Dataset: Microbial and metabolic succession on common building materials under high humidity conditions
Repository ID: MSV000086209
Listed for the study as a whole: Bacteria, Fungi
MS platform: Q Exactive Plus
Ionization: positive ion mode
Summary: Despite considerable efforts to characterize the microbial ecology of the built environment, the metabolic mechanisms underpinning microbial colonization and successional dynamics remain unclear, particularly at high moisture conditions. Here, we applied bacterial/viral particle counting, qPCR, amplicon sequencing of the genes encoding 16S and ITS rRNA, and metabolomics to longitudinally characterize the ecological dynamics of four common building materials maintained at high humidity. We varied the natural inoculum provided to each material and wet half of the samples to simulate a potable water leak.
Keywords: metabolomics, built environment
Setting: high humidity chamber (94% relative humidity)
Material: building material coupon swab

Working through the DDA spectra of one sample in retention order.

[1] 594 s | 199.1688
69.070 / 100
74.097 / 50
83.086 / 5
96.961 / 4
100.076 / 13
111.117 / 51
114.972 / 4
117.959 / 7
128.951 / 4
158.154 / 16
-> Ion C12H23O2+, likely [M+H]+ of C12H22O2; structure open.
Annotated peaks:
111.117: C8H15+ (C4H8O2 lost)
83.086: C6H11+
69.070: C5H9+

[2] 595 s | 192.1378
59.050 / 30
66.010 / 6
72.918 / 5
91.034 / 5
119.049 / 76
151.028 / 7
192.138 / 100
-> Ion formula C12H18NO+; adduct and structure open. Class: Benzene and substituted derivatives.
Annotated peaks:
192.138: C12H18NO+ precursor
119.049: C8H7O+ (C4H11N lost)
59.050: C3H7O+

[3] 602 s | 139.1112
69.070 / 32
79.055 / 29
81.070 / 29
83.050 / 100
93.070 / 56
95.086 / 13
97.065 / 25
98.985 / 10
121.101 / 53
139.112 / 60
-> Ion formula C9H15O+; adduct and structure open.
Candidates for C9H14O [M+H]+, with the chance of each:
2,4-Nonadienal, CCCCC=CC=CC=O 15%
Isophorone, CC1=CC(=O)CC(C)(C)C1 10%
CC(C)C1C=CC(=O)CC1 4%
other 71%
Annotated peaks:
139.112: C9H15O+ precursor
121.101: C9H13+ (H2O lost)
97.065: C6H9O+ (C3H6 lost)
95.086: C7H11+ (C2H4O lost)
93.070: C7H9+ (C2H6O lost)
83.050: C5H7O+ (C4H8 lost)
81.070: C6H9+ (C3H6O lost)
79.055: C6H7+ (C3H8O lost)
69.070: C5H9+ (C4H6O lost)

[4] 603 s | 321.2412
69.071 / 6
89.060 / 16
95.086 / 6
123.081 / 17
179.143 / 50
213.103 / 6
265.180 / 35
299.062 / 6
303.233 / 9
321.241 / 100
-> Ion formula C20H33O3+; adduct and structure open.
Annotated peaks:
321.241: C20H33O3+ precursor
303.233: C20H31O2+ (H2O lost)
265.180: C16H25O3+ (C4H8 lost)
179.143: C12H19O+
123.081: C8H11O+
95.086: C7H11+
69.071: C5H9+

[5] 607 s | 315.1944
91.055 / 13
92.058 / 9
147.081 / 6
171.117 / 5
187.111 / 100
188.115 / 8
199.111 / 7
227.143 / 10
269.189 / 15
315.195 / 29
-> [M+H]+ of C20H26O3. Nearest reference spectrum 1,4a-dimethyl-9-oxo-7-propan-2-yl-3,4,10,10a-tetrahydro-2H-phenanthrene-1-carboxylic acid, CC(C)c1ccc2c(c1)C(=O)CC1C(C)(C(=O)O)CCCC21C; the fit is partial, so an isomer is as likely. Class: Prenol lipids.
Annotated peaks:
315.195: C20H27O3+ precursor
269.189: C19H25O+ (CH2O2 lost)
227.143: C16H19O+ (C4H8O2 lost)
199.111: C14H15O+
187.111: C13H15O+
147.081: C10H11O+

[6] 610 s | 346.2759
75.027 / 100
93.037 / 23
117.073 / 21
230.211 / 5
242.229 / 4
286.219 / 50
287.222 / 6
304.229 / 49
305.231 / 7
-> No confident match or formula.

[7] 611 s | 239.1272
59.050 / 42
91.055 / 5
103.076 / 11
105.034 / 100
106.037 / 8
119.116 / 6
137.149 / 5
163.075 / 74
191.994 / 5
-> Ion C13H19O4+, likely [M+H]+ of C13H18O4; structure open.
Candidates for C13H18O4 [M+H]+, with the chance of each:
2-[2-(2-methoxyethoxy)ethoxy]-1-phenylethanone, COCCOCCOCC(=O)c1ccccc1 14%
1-(2-hydroxypropoxy)propan-2-yl benzoate, CC(O)COCC(C)OC(=O)c1ccccc1 9%
other 77%
Annotated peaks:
163.075: C10H11O2+ (C3H8O2 lost)
105.034: C7H5O+
103.076: C5H11O2+
91.055: C7H7+
59.050: C3H7O+

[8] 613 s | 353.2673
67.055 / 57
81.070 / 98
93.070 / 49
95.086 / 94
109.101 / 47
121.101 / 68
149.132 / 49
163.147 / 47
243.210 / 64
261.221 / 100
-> Lipid MG 18:3 (C21H36O4, [M+H]+); chains and positions are not fixed.
Annotated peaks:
261.221: C18H29O+ (C3H8O3 lost)
243.210: C18H27+
163.147: C12H19+
149.132: C11H17+
121.101: C9H13+
109.101: C8H13+
95.086: C7H11+
93.070: C7H9+
81.070: C6H9+
67.055: C5H7+

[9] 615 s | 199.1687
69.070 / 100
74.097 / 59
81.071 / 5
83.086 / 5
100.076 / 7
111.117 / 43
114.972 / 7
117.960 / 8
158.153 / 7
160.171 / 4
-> Ion C12H23O2+, likely [M+H]+ of C12H22O2; structure open.
Annotated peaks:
111.117: C8H15+ (C4H8O2 lost)
83.086: C6H11+
81.071: C6H9+
69.070: C5H9+

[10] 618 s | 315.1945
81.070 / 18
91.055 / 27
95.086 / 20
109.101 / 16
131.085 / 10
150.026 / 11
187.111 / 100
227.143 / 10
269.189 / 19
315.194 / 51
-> Ion formula C20H27O3+; adduct and structure open. Class: Prenol lipids.
Annotated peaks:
315.194: C20H27O3+ precursor
269.189: C19H25O+ (CH2O2 lost)
227.143: C16H19O+ (C4H8O2 lost)
187.111: C13H15O+
131.085: C10H11+
109.101: C8H13+
95.086: C7H11+
91.055: C7H7+
81.070: C6H9+

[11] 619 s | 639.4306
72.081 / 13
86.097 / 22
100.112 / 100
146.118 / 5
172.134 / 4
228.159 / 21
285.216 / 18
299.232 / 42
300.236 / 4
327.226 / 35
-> Ion formula C33H59N4O8+; adduct and structure open. Class: Peptidomimetics.
Annotated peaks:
299.232: C16H31N2O3+
285.216: C15H29N2O3+
172.134: C9H18NO2+
146.118: C7H16NO2+
100.112: C6H14N+
86.097: C5H12N+
72.081: C4H10N+

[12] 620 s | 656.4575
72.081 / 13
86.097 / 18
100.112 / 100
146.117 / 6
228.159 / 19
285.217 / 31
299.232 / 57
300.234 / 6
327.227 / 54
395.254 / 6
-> Ion C33H62N5O8+, likely [M+NH4]+ of C33H58N4O8; structure open. Class: Peptidomimetics.
Candidates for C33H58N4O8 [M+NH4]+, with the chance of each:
CC(C)CC1NC(=O)C(C(C)C)NC(=O)CC(C)COC(=O)C(CC(C)C)N(C)C(=O)C(C(C)C)NC(=O)C(C(C)C)OC1=O 16%
Sporidesmolide-I, CC(C)CC1N=C(O)C(C(C)C)N=C(O)C(C(C)C)OC(=O)C(CC(C)C)N(C)C(=O)C(C(C)C)N=C(O)C(C(C)C)OC1=O 7%
other 77%
Annotated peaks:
395.254: C21H35N2O5+
285.217: C15H29N2O3+
228.159: C12H22NO3+
146.117: C7H16NO2+
100.112: C6H14N+
86.097: C5H12N+
72.081: C4H10N+

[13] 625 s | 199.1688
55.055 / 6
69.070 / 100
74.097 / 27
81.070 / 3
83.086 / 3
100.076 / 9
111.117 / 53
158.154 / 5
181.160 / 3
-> Ion C12H23O2+, likely [M+H]+ of C12H22O2; structure open.
Annotated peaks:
111.117: C8H15+ (C4H8O2 lost)
69.070: C5H9+
55.055: C4H7+

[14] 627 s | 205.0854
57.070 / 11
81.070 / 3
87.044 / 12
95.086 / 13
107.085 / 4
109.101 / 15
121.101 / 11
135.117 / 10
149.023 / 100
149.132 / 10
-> Ion formula C12H13O3+; adduct and structure open. Class: Benzene and substituted derivatives.
Annotated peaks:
149.023: C8H5O3+ (C4H8 lost)
121.101: C9H13+ (C3O3 lost)
87.044: C4H7O2+
57.070: C4H9+

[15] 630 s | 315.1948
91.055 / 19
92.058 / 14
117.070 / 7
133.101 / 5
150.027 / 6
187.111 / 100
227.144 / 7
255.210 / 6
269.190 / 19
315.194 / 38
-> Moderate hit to 1,4a-dimethyl-9-oxo-7-propan-2-yl-3,4,10,10a-tetrahydro-2H-phenanthrene-1-carboxylic acid, O=C1CC2C(C)(C(=O)O)CCCC2(C)c2ccc(C(C)C)cc21; C20H26O3 as [M+H]+. The formula is firmer than the structure. Belongs to Prenol lipids.
Annotated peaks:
315.194: C20H27O3+ precursor
269.190: C19H25O+ (CH2O2 lost)
187.111: C13H15O+

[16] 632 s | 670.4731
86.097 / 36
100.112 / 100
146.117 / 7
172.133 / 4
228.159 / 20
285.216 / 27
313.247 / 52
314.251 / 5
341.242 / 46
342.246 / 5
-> Ion C34H64N5O8+, likely [M+NH4]+ of C34H60N4O8; structure open. Class: Peptidomimetics.
Candidates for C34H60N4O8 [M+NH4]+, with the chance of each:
Sporidesmolide II, CCC(C)C1N=C(O)C(C(C)C)OC(=O)C(CC(C)C)N(C)C(=O)C(C(C)C)N=C(O)C(C(C)C)OC(=O)C(CC(C)C)N=C1O 26%
other 74%
Annotated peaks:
341.242: C16H31N5O3+•
228.159: C12H22NO3+
172.133: C9H18NO2+
146.117: C7H16NO2+
100.112: C6H14N+
86.097: C5H12N+

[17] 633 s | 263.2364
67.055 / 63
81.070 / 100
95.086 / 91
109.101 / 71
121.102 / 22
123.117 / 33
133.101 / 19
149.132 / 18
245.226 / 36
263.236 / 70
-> Ion formula C18H31O+; adduct and structure open. Class: Fatty Acyls.
Annotated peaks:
263.236: C18H31O+ precursor
245.226: C18H29+ (H2O lost)
149.132: C11H17+
133.101: C10H13+
123.117: C9H15+
121.102: C9H13+
109.101: C8H13+
95.086: C7H11+
81.070: C6H9+
67.055: C5H7+

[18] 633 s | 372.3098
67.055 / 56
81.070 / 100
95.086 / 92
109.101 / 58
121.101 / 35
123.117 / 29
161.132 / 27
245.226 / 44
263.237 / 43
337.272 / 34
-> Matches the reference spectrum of MG 18:2: C21H38O4, ion [M+NH4]+. Belongs to monoacylglycerol.
Annotated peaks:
263.237: C18H31O+
245.226: C18H29+
161.132: C12H17+
123.117: C9H15+
121.101: C9H13+
109.101: C8H13+
95.086: C7H11+
81.070: C6H9+

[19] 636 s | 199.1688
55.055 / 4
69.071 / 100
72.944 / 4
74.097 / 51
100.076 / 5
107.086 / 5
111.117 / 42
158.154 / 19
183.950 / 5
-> Ion C12H23O2+, likely [M+H]+ of C12H22O2; structure open.
Annotated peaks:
111.117: C8H15+ (C4H8O2 lost)
107.086: C8H11+ (C4H12O2 lost)
69.071: C5H9+

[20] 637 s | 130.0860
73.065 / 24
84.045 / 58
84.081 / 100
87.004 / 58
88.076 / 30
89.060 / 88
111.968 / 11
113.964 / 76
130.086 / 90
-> Ion formula C6H12NO2+; adduct and structure open. Class: Carboxylic acids and derivatives.
Annotated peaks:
130.086: C6H12NO2+ precursor
89.060: C4H9O2+ (C2H3N lost)
88.076: C4H10NO+ (C2H2O lost)
84.081: C5H10N+ (CH2O2 lost)
84.045: C4H6NO+ (C2H6O lost)
73.065: C4H9O+ (C2H3NO lost)

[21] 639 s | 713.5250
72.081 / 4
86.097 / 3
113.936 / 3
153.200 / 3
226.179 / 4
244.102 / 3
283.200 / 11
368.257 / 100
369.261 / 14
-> No confident match or formula.

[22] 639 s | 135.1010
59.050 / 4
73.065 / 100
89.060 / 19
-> Ion formula C6H15O3+; adduct and structure open. Class: Organooxygen compounds.
Annotated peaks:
89.060: C4H9O2+ (C2H6O lost)
73.065: C4H9O+ (C2H6O2 lost)
59.050: C3H7O+ (C3H8O2 lost)

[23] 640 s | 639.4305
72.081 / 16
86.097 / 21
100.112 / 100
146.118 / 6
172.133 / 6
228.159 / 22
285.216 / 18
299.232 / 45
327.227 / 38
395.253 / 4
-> Ion C33H59N4O8+, likely [M+H]+ of C33H58N4O8; structure open. Class: Peptidomimetics.
Candidates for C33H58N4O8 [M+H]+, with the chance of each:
Sporidesmolide-I, CC(C)CC1N=C(O)C(C(C)C)N=C(O)C(C(C)C)OC(=O)C(CC(C)C)N(C)C(=O)C(C(C)C)N=C(O)C(C(C)C)OC1=O 30%
CC(C)CC1NC(=O)C(C(C)C)NC(=O)CC(C)COC(=O)C(CC(C)C)N(C)C(=O)C(C(C)C)NC(=O)C(C(C)C)OC1=O 15%
other 55%
Annotated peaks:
395.253: C21H35N2O5+
299.232: C16H31N2O3+
285.216: C15H29N2O3+
228.159: C12H22NO3+
172.133: C9H18NO2+
146.118: C7H16NO2+
100.112: C6H14N+
86.097: C5H12N+
72.081: C4H10N+

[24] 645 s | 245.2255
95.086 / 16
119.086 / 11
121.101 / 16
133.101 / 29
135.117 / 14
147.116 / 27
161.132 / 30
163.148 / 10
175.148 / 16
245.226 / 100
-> Ion formula C18H29+; adduct and structure open.
Annotated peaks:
245.226: C18H29+ precursor
175.148: C13H19+ (C5H10 lost)
163.148: C12H19+ (C6H10 lost)
161.132: C12H17+ (C6H12 lost)
147.116: C11H15+ (C7H14 lost)
135.117: C10H15+
133.101: C10H13+
121.101: C9H13+
119.086: C9H11+
95.086: C7H11+

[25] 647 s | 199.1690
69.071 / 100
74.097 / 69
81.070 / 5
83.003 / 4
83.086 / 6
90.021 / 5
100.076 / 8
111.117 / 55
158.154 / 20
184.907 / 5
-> Ion C12H23O2+, likely [M+H]+ of C12H22O2; structure open.
Annotated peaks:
111.117: C8H15+ (C4H8O2 lost)
83.086: C6H11+
81.070: C6H9+
69.071: C5H9+

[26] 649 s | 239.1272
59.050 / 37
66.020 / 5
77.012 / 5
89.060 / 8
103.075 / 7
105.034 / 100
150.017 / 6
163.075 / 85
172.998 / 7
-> Ion C13H19O4+, likely [M+H]+ of C13H18O4; structure open.
Candidates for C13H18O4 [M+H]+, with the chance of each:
2-[2-(2-methoxyethoxy)ethoxy]-1-phenylethanone, COCCOCCOCC(=O)c1ccccc1 14%
1-(2-hydroxypropoxy)propan-2-yl benzoate, CC(O)COCC(C)OC(=O)c1ccccc1 9%
other 77%
Annotated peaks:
163.075: C10H11O2+ (C3H8O2 lost)
105.034: C7H5O+
103.075: C5H11O2+
89.060: C4H9O2+
59.050: C3H7O+

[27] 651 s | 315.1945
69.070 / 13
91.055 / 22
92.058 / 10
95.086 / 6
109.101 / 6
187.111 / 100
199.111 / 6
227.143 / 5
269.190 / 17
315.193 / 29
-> Ion formula C20H27O3+; adduct and structure open. Class: Prenol lipids.
Annotated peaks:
315.193: C20H27O3+ precursor
269.190: C19H25O+ (CH2O2 lost)
227.143: C16H19O+ (C4H8O2 lost)
199.111: C14H15O+
187.111: C13H15O+
109.101: C8H13+
95.086: C7H11+
91.055: C7H7+
69.070: C5H9+

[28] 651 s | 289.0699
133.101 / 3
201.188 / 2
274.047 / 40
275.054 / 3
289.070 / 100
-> Ion C15H13O6+, likely [M+H]+ of C15H12O6; structure open. Class: Benzopyrans.
Annotated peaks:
289.070: C15H13O6+ precursor
275.054: C14H11O6+ (CH2 lost)
274.047: C14H10O6+•

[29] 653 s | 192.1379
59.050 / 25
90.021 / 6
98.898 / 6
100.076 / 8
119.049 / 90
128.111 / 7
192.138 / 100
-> Ion formula C12H18NO+; adduct and structure open. Class: Benzene and substituted derivatives.
Annotated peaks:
192.138: C12H18NO+ precursor
119.049: C8H7O+ (C4H11N lost)
100.076: C5H10NO+ (C7H8 lost)
59.050: C3H7O+

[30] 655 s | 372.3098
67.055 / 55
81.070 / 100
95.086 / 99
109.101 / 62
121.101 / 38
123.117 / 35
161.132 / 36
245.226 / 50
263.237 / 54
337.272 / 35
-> Tentative: MG 18:2 (C21H38O4, [M+NH4]+). The chain is known only by its carbons and double bonds. Belongs to monoacylglycerol.
Annotated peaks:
263.237: C18H31O+
245.226: C18H29+
161.132: C12H17+
123.117: C9H15+
121.101: C9H13+
109.101: C8H13+
95.086: C7H11+
81.070: C6H9+

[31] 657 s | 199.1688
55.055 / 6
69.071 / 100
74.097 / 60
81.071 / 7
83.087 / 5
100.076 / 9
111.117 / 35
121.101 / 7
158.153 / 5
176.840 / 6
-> Ion C12H23O2+, likely [M+H]+ of C12H22O2; structure open.
Annotated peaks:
121.101: C9H13+ (C3H10O2 lost)
111.117: C8H15+ (C4H8O2 lost)
81.071: C6H9+
69.071: C5H9+
55.055: C4H7+

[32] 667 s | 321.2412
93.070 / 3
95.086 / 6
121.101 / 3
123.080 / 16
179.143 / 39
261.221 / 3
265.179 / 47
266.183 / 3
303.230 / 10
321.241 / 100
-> Ion formula C20H33O3+; adduct and structure open.
Annotated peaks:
321.241: C20H33O3+ precursor
265.179: C16H25O3+ (C4H8 lost)
261.221: C18H29O+ (C2H4O2 lost)
179.143: C12H19O+
123.080: C8H11O+
121.101: C9H13+
95.086: C7H11+
93.070: C7H9+

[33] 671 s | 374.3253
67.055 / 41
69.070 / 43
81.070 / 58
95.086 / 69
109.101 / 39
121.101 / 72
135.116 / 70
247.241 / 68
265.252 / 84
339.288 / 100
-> [M+NH4]+ of MG 18:1, C21H40O4; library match, given at the level the spectrum supports. The chain is known only by its carbons and double bonds. Class: monoacylglycerol.
Annotated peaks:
265.252: C18H33O+
247.241: C18H31+
135.116: C10H15+
121.101: C9H13+
109.101: C8H13+
95.086: C7H11+
81.070: C6H9+

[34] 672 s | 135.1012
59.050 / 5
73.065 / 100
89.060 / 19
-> Ion formula C6H15O3+; adduct and structure open. Class: Organooxygen compounds.
Annotated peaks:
89.060: C4H9O2+ (C2H6O lost)
73.065: C4H9O+ (C2H6O2 lost)
59.050: C3H7O+ (C3H8O2 lost)

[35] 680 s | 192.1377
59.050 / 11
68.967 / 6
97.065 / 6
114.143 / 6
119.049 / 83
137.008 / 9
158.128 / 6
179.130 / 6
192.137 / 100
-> Ion formula C12H18NO+; adduct and structure open. Class: Benzene and substituted derivatives.
Annotated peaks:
192.137: C12H18NO+ precursor
119.049: C8H7O+ (C4H11N lost)
97.065: C6H9O+ (C6H9N lost)
59.050: C3H7O+

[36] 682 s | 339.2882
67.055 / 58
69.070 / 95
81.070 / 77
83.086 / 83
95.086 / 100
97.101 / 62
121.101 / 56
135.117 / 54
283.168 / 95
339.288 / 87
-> Ion formula C21H39O3+; adduct and structure open.
Annotated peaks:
339.288: C21H39O3+ precursor
135.117: C10H15+
121.101: C9H13+
97.101: C7H13+
95.086: C7H11+
83.086: C6H11+
81.070: C6H9+
69.070: C5H9+
67.055: C5H7+

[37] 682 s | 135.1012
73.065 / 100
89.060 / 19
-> Ion formula C6H15O3+; adduct and structure open. Class: Organooxygen compounds.
Annotated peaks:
89.060: C4H9O2+ (C2H6O lost)
73.065: C4H9O+ (C2H6O2 lost)

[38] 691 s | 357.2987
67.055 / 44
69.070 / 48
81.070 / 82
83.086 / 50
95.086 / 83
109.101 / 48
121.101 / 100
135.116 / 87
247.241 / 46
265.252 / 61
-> Lipid MG 18:1 (C21H40O4, [M+H]+); chains and positions are not fixed.
Annotated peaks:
265.252: C18H33O+ (C3H8O3 lost)
135.116: C10H15+
121.101: C9H13+
109.101: C8H13+
95.086: C7H11+
83.086: C6H11+
81.070: C6H9+
69.070: C5H9+
67.055: C5H7+
